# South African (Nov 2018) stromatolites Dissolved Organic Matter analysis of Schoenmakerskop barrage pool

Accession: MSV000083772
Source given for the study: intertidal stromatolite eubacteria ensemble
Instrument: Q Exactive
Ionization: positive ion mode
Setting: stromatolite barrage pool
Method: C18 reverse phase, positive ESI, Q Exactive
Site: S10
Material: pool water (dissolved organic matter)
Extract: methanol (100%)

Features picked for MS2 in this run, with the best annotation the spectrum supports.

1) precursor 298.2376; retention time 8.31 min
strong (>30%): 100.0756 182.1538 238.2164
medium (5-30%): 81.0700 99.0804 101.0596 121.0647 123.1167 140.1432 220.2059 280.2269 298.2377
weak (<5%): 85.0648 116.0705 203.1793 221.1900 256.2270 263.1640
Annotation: The ion is C17H32NO3+. Confidence 1.00.
Peaks: 81.0700: C6H9+; 99.0804: C6H11O+; 100.0756: C5H10NO+; 101.0596: C5H9O2+; 121.0647: C8H9O+; 123.1167: C9H15+; 140.1432: C9H18N+; 182.1538: C11H20NO+; 220.2059: C15H26N+ (loss of C2H6O3); 238.2164: C15H28NO+ (loss of C2H4O2); 280.2269: C17H30NO2+ (loss of H2O); 298.2377: C17H32NO3+ (precursor)

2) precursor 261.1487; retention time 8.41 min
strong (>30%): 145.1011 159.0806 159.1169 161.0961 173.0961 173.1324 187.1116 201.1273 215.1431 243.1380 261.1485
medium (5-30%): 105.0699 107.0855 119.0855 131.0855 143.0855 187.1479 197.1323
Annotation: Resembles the [M+H-2H2O]+ spectrum of a known compound (C=C1C(=O)OC2C1CCC(C)C(CCC(=O)O)C2(C)O, m/z 247.1329); the precursor differs by +CH2. That gives C16H21O3+. Likely change: one more CH2 (methylated form or homolog). The formula is firmer than the structure.
Peaks: 105.0699: C8H9+; 107.0855: C8H11+; 119.0855: C9H11+; 131.0855: C10H11+; 143.0855: C11H11+; 145.1011: C11H13+; 159.0806: C11H11O+; 159.1169: C12H15+; 161.0961: C11H13O+; 173.0961: C12H13O+ (loss of C4H8O2); 173.1324: C13H17+ (loss of C3H4O3); 187.1116: C13H15O+ (loss of C3H6O2); 187.1479: C14H19+ (loss of C2H2O3); 197.1323: C15H17+ (loss of CH2O2 + H2O); 201.1273: C14H17O+ (loss of C2H4O2); 215.1431: C15H19O+ (loss of CH2O2); 243.1380: C16H19O2+ (loss of H2O); 261.1485: C16H21O3+ (precursor)

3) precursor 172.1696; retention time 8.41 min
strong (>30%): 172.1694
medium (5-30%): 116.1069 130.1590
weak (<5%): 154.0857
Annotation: Likely formula C10H21NO ([M+H]+, ion C10H22NO+). Likely class: Carboxylic acids and derivatives. Confidence 0.95.
Structure candidates for C10H21NO [M+H]+, most likely first: N,N-Dibutylacetamide, CCCCN(CCCC)C(C)=O (41%); other (59%)
Peaks: 116.1069: C6H14NO+ (loss of C4H8); 130.1590: C8H20N+ (loss of C2H2O); 172.1694: C10H22NO+ (precursor)

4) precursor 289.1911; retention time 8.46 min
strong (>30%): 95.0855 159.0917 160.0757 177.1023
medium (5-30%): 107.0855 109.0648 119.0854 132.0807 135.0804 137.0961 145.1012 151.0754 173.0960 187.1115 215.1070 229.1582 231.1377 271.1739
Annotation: Likely formula C17H24N2O2 ([M+H]+, ion C17H25N2O2+). Likely class: Indoles and derivatives. Confidence 0.98.
Peaks: 95.0855: C7H11+; 107.0855: C8H11+; 109.0648: C7H9O+; 119.0854: C9H11+; 132.0807: C9H10N+; 135.0804: C9H11O+; 137.0961: C9H13O+; 145.1012: C11H13+; 151.0754: C9H11O2+; 159.0917: C10H11N2+; 160.0757: C10H10NO+; 173.0960: C12H13O+; 177.1023: C10H13N2O+; 187.1115: C13H15O+; 215.1070: C14H15O2+ (loss of C3H10N2); 229.1582: C16H21O+ (loss of CH4N2O); 231.1377: C15H19O2+ (loss of C2H6N2)

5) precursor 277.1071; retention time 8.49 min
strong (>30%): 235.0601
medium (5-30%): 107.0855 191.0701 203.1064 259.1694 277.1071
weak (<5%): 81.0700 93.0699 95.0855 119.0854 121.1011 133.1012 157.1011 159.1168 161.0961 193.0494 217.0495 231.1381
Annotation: The ion is C15H17O5+. Confidence 0.99.
Peaks: 93.0699: C7H9+; 107.0855: C8H11+; 119.0854: C9H11+; 157.1011: C12H13+; 159.1168: C12H15+; 161.0961: C11H13O+; 191.0701: C11H11O3+ (loss of C4H6O2); 193.0494: C10H9O4+ (loss of C5H8O); 203.1064: C13H15O2+ (loss of C2H2O3); 217.0495: C12H9O4+ (loss of C3H8O); 235.0601: C12H11O5+ (loss of C3H6); 277.1071: C15H17O5+ (precursor)

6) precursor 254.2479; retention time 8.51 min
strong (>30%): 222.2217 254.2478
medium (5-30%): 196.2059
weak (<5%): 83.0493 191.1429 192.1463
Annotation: The ion is C16H32NO+. Confidence 0.97.
Peaks: 196.2059: C13H26N+ (loss of C3H6O); 222.2217: C15H28N+ (loss of CH4O); 254.2478: C16H32NO+ (precursor)

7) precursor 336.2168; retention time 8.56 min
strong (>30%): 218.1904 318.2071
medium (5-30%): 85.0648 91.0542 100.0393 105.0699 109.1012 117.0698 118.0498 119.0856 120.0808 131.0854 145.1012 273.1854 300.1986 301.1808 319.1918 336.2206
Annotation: The ion is C19H30NO4+. Confidence 1.00.
Peaks: 85.0648: C5H9O+; 91.0542: C7H7+; 100.0393: C4H6NO2+; 105.0699: C8H9+; 109.1012: C8H13+; 117.0698: C9H9+; 118.0498: C4H8NO3+; 119.0856: C9H11+; 120.0808: C8H10N+; 131.0854: C10H11+; 145.1012: C11H13+; 218.1904: C15H24N+; 273.1854: C18H25O2+ (loss of CH5NO2); 318.2071: C19H28NO3+ (loss of H2O); 336.2206: C19H30NO4+ (precursor)

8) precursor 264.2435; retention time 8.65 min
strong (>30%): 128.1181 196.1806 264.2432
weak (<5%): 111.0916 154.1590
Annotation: The ion is C16H30N3+. Confidence 0.98.
Peaks: 128.1181: C6H14N3+; 196.1806: C11H22N3+ (loss of C5H8); 264.2432: C16H30N3+ (precursor)

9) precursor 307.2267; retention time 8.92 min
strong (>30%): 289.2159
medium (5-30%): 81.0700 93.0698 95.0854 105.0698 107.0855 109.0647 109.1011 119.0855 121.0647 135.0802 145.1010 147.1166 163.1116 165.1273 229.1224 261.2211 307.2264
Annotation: The ion is C19H31O3+. Confidence 1.00.
Peaks: 81.0700: C6H9+; 93.0698: C7H9+; 95.0854: C7H11+; 105.0698: C8H9+; 107.0855: C8H11+; 109.0647: C7H9O+; 109.1011: C8H13+; 119.0855: C9H11+; 121.0647: C8H9O+; 135.0802: C9H11O+; 145.1010: C11H13+; 147.1166: C11H15+; 163.1116: C11H15O+; 165.1273: C11H17O+; 261.2211: C18H29O+ (loss of CH2O2); 289.2159: C19H29O2+ (loss of H2O); 307.2264: C19H31O3+ (precursor)

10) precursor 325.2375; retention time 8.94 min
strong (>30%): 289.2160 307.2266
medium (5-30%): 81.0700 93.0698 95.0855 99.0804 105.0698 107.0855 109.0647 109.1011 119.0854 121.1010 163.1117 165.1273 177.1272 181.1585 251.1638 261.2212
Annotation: Likely formula C19H32O4 ([M+H]+, ion C19H33O4+). Confidence 0.94.
Peaks: 81.0700: C6H9+; 93.0698: C7H9+; 95.0855: C7H11+; 99.0804: C6H11O+; 105.0698: C8H9+; 107.0855: C8H11+; 109.0647: C7H9O+; 109.1011: C8H13+; 119.0854: C9H11+; 163.1117: C11H15O+; 165.1273: C11H17O+; 177.1272: C12H17O+; 181.1585: C12H21O+; 251.1638: C15H23O3+ (loss of C4H10O); 261.2212: C18H29O+ (loss of CH2O2 + H2O); 289.2160: C19H29O2+ (loss of 2 H2O); 307.2266: C19H31O3+ (loss of H2O)

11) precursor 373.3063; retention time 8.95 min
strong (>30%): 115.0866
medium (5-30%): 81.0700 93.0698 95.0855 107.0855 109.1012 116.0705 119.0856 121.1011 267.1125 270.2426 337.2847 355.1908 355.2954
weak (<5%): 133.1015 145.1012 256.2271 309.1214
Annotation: Likely formula C20H40N2O4 ([M+H]+, ion C20H41N2O4+). Confidence 0.93.
Structure candidates for C20H40N2O4 [M+H]+, most likely first: CCCCCCCCCCCCC(O)CC(=O)NC(CCCN)C(=O)O (in silico) (14%); other (86%)
Peaks: 81.0700: C6H9+; 93.0698: C7H9+; 95.0855: C7H11+; 107.0855: C8H11+; 109.1012: C8H13+; 115.0866: C5H11N2O+; 116.0705: C5H10NO2+; 119.0856: C9H11+; 133.1015: C10H13+; 145.1012: C11H13+; 256.2271: C15H30NO2+; 270.2426: C16H32NO2+; 337.2847: C20H37N2O2+ (loss of 2 H2O); 355.2954: C20H39N2O3+ (loss of H2O)

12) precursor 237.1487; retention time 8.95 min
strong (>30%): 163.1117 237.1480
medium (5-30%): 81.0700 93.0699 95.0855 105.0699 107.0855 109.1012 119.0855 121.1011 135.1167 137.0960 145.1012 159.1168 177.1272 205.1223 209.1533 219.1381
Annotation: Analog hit: Methyl jasmonate | CCC=CCC1C(=O)CCC1CC(=O)OC | [M+H]+ | delta +12.0000 | +C. So [M+H]+ of C14H20O3. The link is tentative.
Peaks: 81.0700: C6H9+; 93.0699: C7H9+; 95.0855: C7H11+; 105.0699: C8H9+; 107.0855: C8H11+; 109.1012: C8H13+; 119.0855: C9H11+; 135.1167: C10H15+; 145.1012: C11H13+ (loss of C3H8O3); 159.1168: C12H15+ (loss of C2H6O3); 163.1117: C11H15O+ (loss of C3H6O2); 177.1272: C12H17O+ (loss of C2H4O2); 205.1223: C13H17O2+ (loss of CH4O); 219.1381: C14H19O2+ (loss of H2O); 237.1480: C14H21O3+ (precursor)

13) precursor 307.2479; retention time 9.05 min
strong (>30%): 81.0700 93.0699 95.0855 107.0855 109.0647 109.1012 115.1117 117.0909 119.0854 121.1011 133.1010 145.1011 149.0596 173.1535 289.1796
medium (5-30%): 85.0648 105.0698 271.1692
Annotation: Likely formula C16H34O5 ([M+H]+, ion C16H35O5+). Likely class: Organooxygen compounds. Confidence 0.96.
Structure candidates for C16H34O5 [M+H]+, most likely first: CCCCOCC(C)OCC(C)OCC(C)OCC(C)O (9%); 2-[2-[2-(2-butoxypropoxy)propoxy]propoxy]propan-1-ol, CCCCOC(C)COC(C)COC(C)COC(C)CO (3%); other (88%)
Peaks: 81.0700: C6H9+; 85.0648: C5H9O+; 93.0699: C7H9+; 95.0855: C7H11+; 105.0698: C8H9+; 107.0855: C8H11+; 109.0647: C7H9O+; 109.1012: C8H13+; 115.1117: C7H15O+; 117.0909: C6H13O2+; 119.0854: C9H11+; 133.1010: C10H13+; 145.1011: C11H13+; 173.1535: C10H21O2+

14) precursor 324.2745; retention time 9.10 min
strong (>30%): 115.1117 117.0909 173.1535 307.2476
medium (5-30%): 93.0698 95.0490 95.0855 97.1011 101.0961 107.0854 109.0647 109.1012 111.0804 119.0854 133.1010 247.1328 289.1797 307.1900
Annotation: Likely formula C16H34O5 ([M+NH4]+, ion C16H38NO5+). Likely class: Organooxygen compounds. Confidence 0.95.
Structure candidates for C16H34O5 [M+NH4]+, most likely first: CCCCOCC(C)OCC(C)OCC(C)OCC(C)O (45%); 3-[3-[3-(3-butoxypropoxy)propoxy]propoxy]propan-1-ol, CCCCOCCCOCCCOCCCOCCCO (16%); 2-[2-[2-(2-butoxypropoxy)propoxy]propoxy]propan-1-ol, CCCCOC(C)COC(C)COC(C)COC(C)CO (4%); other (35%)
Peaks: 93.0698: C7H9+; 95.0490: C6H7O+; 95.0855: C7H11+; 97.1011: C7H13+; 101.0961: C6H13O+; 107.0854: C8H11+; 109.0647: C7H9O+; 109.1012: C8H13+; 111.0804: C7H11O+; 115.1117: C7H15O+; 117.0909: C6H13O2+; 119.0854: C9H11+; 133.1010: C10H13+; 173.1535: C10H21O2+; 307.2476: C16H35O5+ (loss of NH3)

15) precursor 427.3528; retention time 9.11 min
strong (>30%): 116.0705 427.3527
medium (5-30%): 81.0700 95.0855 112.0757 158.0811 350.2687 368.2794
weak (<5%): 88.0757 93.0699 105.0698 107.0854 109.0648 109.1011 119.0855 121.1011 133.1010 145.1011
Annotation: The ion is C24H47N2O4+. Confidence 0.95.
Peaks: 81.0700: C6H9+; 88.0757: C4H10NO+; 93.0699: C7H9+; 95.0855: C7H11+; 105.0698: C8H9+; 107.0854: C8H11+; 109.0648: C7H9O+; 109.1011: C8H13+; 112.0757: C6H10NO+; 116.0705: C5H10NO2+; 119.0855: C9H11+; 133.1010: C10H13+; 145.1011: C11H13+; 158.0811: C7H12NO3+; 350.2687: C21H36NO3+ (loss of C3H11NO); 368.2794: C21H38NO4+ (loss of C3H9N); 427.3527: C24H47N2O4+ (precursor)

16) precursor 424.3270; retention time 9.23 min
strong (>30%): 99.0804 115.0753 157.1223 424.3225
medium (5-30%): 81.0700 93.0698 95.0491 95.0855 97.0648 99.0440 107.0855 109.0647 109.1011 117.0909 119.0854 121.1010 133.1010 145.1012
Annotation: Likely formula C21H42O7 ([M+NH4]+, ion C21H46NO7+). Likely class: Organooxygen compounds. Confidence 0.95.
Structure candidates for C21H42O7 [M+NH4]+, most likely first: C=CCOCC(C)OCC(C)OCC(C)OCC(C)OCC(C)OCC(C)O (41%); other (59%)
Peaks: 81.0700: C6H9+; 93.0698: C7H9+; 95.0491: C6H7O+; 95.0855: C7H11+; 97.0648: C6H9O+; 99.0440: C5H7O2+; 99.0804: C6H11O+; 107.0855: C8H11+; 109.0647: C7H9O+; 109.1011: C8H13+; 115.0753: C6H11O2+; 117.0909: C6H13O2+; 119.0854: C9H11+; 133.1010: C10H13+; 145.1012: C11H13+; 157.1223: C9H17O2+; 424.3225: C21H46NO7+ (precursor)

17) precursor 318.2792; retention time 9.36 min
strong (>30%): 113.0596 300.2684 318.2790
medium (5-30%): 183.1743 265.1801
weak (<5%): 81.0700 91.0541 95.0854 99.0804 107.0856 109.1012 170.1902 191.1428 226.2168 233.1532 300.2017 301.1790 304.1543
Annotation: The ion is C21H36NO+. Confidence 1.00.
Peaks: 81.0700: C6H9+; 91.0541: C7H7+; 95.0854: C7H11+; 107.0856: C8H11+; 109.1012: C8H13+; 170.1902: C11H24N+; 183.1743: C12H23O+; 191.1428: C13H19O+; 226.2168: C14H28NO+ (loss of C7H8); 300.2684: C21H34N+ (loss of H2O); 318.2790: C21H36NO+ (precursor)

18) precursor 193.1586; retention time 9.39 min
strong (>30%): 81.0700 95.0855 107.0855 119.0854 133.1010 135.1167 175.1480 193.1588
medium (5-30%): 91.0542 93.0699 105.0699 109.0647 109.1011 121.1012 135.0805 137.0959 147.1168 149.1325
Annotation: The ion is C13H21O+. May be an in-source fragment. Confidence 1.00.
Peaks: 81.0700: C6H9+; 91.0542: C7H7+; 93.0699: C7H9+; 95.0855: C7H11+ (loss of C6H10O); 105.0699: C8H9+ (loss of C5H12O); 107.0855: C8H11+ (loss of C5H10O); 109.0647: C7H9O+ (loss of C6H12); 109.1011: C8H13+ (loss of C5H8O); 119.0854: C9H11+ (loss of C4H10O); 133.1010: C10H13+ (loss of C3H8O); 135.0805: C9H11O+ (loss of C4H10); 135.1167: C10H15+ (loss of C3H6O); 137.0959: C9H13O+ (loss of C4H8); 147.1168: C11H15+ (loss of C2H6O); 149.1325: C11H17+ (loss of C2H4O); 175.1480: C13H19+ (loss of H2O); 193.1588: C13H21O+ (precursor)

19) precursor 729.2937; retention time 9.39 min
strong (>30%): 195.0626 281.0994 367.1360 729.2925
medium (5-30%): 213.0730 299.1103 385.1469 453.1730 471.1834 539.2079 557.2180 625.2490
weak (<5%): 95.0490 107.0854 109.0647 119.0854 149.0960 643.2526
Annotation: Likely formula C32H50O17 ([M+Na]+, ion C32H50NaO17+). Likely class: Carboxylic acids and derivatives. Confidence 0.99.
Structure candidates for C32H50O17 [M+Na]+, most likely first: CC(O)CC(=O)OC(C)CC(=O)OC(C)CC(=O)OC(C)CC(=O)OC(C)CC(=O)OC(C)CC(=O)OC(C)CC(=O)OC(C)CC(=O)O (in silico) (21%); CCC(O)C(=O)OC(CC)C(=O)OC(CC)C(=O)OC(CC)C(=O)OC(CC)C(=O)OC(CC)C(=O)OC(CC)C(=O)OC(CC)C(=O)O (7%); other (72%)
Peaks: 95.0490: C6H7O+; 107.0854: C8H11+; 109.0647: C7H9O+; 119.0854: C9H11+; 149.0960: C10H13O+; 195.0626: C8H12NaO4+; 213.0730: C8H14NaO5+; 281.0994: C12H18NaO6+; 299.1103: C12H20NaO7+; 367.1360: C16H24NaO8+; 385.1469: C16H26NaO9+; 453.1730: C20H30NaO10+; 471.1834: C20H32NaO11+; 625.2490: C30H41O14+; 729.2925: C32H50NaO17+ (precursor)

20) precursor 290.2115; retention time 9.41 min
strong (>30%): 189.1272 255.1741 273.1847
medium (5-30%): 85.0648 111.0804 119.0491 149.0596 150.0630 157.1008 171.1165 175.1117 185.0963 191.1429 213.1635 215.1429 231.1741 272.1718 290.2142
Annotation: The ion is C18H28NO2+. Confidence 0.99.
Peaks: 85.0648: C5H9O+; 111.0804: C7H11O+; 119.0491: C8H7O+; 149.0596: C9H9O2+; 157.1008: C12H13+; 171.1165: C13H15+; 175.1117: C12H15O+; 189.1272: C13H17O+; 191.1429: C13H19O+ (loss of C5H9NO); 213.1635: C16H21+ (loss of C2H7NO2); 215.1429: C15H19O+ (loss of C3H9NO); 231.1741: C16H23O+ (loss of C2H5NO); 255.1741: C18H23O+ (loss of H2O + NH3); 273.1847: C18H25O2+ (loss of NH3); 290.2142: C18H28NO2+ (precursor)

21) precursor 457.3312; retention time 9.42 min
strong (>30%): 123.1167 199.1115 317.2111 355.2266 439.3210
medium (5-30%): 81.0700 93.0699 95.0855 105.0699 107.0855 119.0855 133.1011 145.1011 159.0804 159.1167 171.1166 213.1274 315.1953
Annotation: The ion is C29H45O4+. Confidence 1.00.
Peaks: 81.0700: C6H9+; 93.0699: C7H9+; 95.0855: C7H11+; 105.0699: C8H9+; 107.0855: C8H11+; 119.0855: C9H11+; 123.1167: C9H15+; 133.1011: C10H13+; 145.1011: C11H13+; 159.0804: C11H11O+; 159.1167: C12H15+; 171.1166: C13H15+; 199.1115: C14H15O+; 213.1274: C15H17O+; 315.1953: C20H27O3+; 317.2111: C20H29O3+; 355.2266: C23H31O3+; 439.3210: C29H43O3+ (loss of H2O)

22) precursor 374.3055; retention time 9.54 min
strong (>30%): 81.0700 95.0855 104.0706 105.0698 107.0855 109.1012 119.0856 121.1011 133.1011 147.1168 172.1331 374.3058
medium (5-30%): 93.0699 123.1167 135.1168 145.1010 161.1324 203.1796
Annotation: Tentative composition C24H40NO2+. Confidence 0.76.
Peaks: 81.0700: C6H9+; 93.0699: C7H9+; 95.0855: C7H11+; 104.0706: C4H10NO2+; 105.0698: C8H9+; 107.0855: C8H11+; 109.1012: C8H13+; 119.0856: C9H11+; 123.1167: C9H15+; 133.1011: C10H13+; 135.1168: C10H15+; 145.1010: C11H13+; 147.1168: C11H15+; 161.1324: C12H17+; 172.1331: C9H18NO2+; 203.1796: C15H23+; 374.3058: C24H40NO2+ (precursor)

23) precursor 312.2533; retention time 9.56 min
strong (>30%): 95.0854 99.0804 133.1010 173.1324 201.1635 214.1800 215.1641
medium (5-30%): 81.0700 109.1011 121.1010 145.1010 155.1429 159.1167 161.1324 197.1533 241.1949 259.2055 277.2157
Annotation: The ion is C18H34NO3+. Confidence 0.99.
Peaks: 81.0700: C6H9+; 95.0854: C7H11+; 99.0804: C6H11O+; 109.1011: C8H13+; 133.1010: C10H13+; 145.1010: C11H13+; 155.1429: C10H19O+; 159.1167: C12H15+; 161.1324: C12H17+; 197.1533: C12H21O2+; 201.1635: C15H21+; 214.1800: C12H24NO2+ (loss of C6H10O); 215.1641: C12H23O3+ (loss of C6H11N); 241.1949: C18H25+ (loss of H9NO3); 259.2055: C18H27O+ (loss of 2 H2O + NH3); 277.2157: C18H29O2+ (loss of H2O + NH3)

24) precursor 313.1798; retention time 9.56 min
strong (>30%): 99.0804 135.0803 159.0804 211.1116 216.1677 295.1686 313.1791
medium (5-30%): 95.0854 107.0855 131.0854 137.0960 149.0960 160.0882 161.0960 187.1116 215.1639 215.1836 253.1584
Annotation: The ion is C20H25O3+. Confidence 1.00.
Peaks: 95.0854: C7H11+; 99.0804: C6H11O+; 107.0855: C8H11+; 131.0854: C10H11+; 135.0803: C9H11O+; 137.0960: C9H13O+; 149.0960: C10H13O+; 159.0804: C11H11O+; 160.0882: C11H12O+•; 161.0960: C11H13O+; 187.1116: C13H15O+; 211.1116: C15H15O+; 253.1584: C18H21O+ (loss of C2H4O2); 295.1686: C20H23O2+ (loss of H2O); 313.1791: C20H25O3+ (precursor)

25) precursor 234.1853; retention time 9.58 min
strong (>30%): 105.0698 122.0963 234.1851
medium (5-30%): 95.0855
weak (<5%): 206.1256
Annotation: Likely formula C15H23NO ([M+H]+, ion C15H24NO+). Confidence 0.99.
Peaks: 95.0855: C7H11+; 105.0698: C8H9+; 122.0963: C8H12N+; 234.1851: C15H24NO+ (precursor)

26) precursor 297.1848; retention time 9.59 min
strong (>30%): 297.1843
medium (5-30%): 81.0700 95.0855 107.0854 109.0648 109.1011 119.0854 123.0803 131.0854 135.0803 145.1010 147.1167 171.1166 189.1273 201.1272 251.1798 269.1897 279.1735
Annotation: The ion is C20H25O2+. Confidence 1.00.
Peaks: 81.0700: C6H9+; 95.0855: C7H11+; 107.0854: C8H11+; 109.0648: C7H9O+; 109.1011: C8H13+; 119.0854: C9H11+; 123.0803: C8H11O+; 131.0854: C10H11+; 135.0803: C9H11O+; 145.1010: C11H13+; 147.1167: C11H15+; 171.1166: C13H15+; 189.1273: C13H17O+; 201.1272: C14H17O+ (loss of C6H8O); 251.1798: C19H23+ (loss of CH2O2); 269.1897: C19H25O+ (loss of CO); 279.1735: C20H23O+ (loss of H2O); 297.1843: C20H25O2+ (precursor)

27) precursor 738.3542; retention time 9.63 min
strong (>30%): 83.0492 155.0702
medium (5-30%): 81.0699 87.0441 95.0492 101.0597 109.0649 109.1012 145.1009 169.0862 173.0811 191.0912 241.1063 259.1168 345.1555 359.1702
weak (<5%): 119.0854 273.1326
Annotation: Likely formula C33H52O17 ([M+NH4]+, ion C33H56NO17+). Confidence 0.95.
Peaks: 81.0699: C6H9+; 83.0492: C5H7O+; 87.0441: C4H7O2+; 95.0492: C6H7O+; 101.0597: C5H9O2+; 109.0649: C7H9O+; 109.1012: C8H13+; 119.0854: C9H11+; 145.1009: C11H13+; 155.0702: C8H11O3+; 169.0862: C9H13O3+; 173.0811: C8H13O4+; 191.0912: C8H15O5+; 241.1063: C12H17O5+; 259.1168: C12H19O6+; 273.1326: C13H21O6+; 359.1702: C17H27O8+

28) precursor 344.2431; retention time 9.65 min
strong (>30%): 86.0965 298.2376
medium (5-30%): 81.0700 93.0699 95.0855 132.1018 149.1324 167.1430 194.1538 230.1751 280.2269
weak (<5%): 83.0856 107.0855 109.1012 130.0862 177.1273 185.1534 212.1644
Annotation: Likely formula C18H33NO5 ([M+H]+, ion C18H34NO5+). Likely class: Carboxylic acids and derivatives. Confidence 0.96.
Peaks: 81.0700: C6H9+; 86.0965: C5H12N+; 93.0699: C7H9+; 95.0855: C7H11+; 107.0855: C8H11+; 109.1012: C8H13+; 132.1018: C6H14NO2+; 149.1324: C11H17+; 167.1430: C11H19O+; 194.1538: C12H20NO+; 212.1644: C12H22NO2+; 230.1751: C12H24NO3+; 280.2269: C17H30NO2+ (loss of CH2O2 + H2O); 298.2376: C17H32NO3+ (loss of CH2O2)

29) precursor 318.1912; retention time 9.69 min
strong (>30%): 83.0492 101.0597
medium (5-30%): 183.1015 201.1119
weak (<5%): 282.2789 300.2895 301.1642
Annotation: The ion is C15H28NO6+. Confidence 1.00.
Peaks: 83.0492: C5H7O+; 101.0597: C5H9O2+; 183.1015: C10H15O3+; 201.1119: C10H17O4+; 301.1642: C15H25O6+ (loss of NH3)
